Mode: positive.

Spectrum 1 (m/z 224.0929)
strong (>30%): 122.0603 [C7H8NO+ (loss of C4H6O3)] 182.0824 [C9H12NO3+ (loss of C2H2O)]
medium (5-30%): 164.0722 [C9H10NO2+ (loss of C2H4O2)] 123.0644 104.0502 [C7H6N+ (loss of C4H8O4)] 184.9704 174.9867 146.0622 118.0653 [C8H8N+ (loss of C3H6O4)]
weak (<5%): 183.0795 156.9751 136.0759 138.9652 110.0617 119.0578
Result: Likely formula C11H13NO4 ([M+H]+, ion C11H14NO4+). Confidence 0.74. RT = 148 s

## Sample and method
Sample origin: Homo sapiens
Acquired on: impact
Material: feces
Method: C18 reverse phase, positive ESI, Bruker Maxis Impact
Clinical group: healthy
Extract: methanol-water (1:1)
Project: SEED Grants - - Fecal
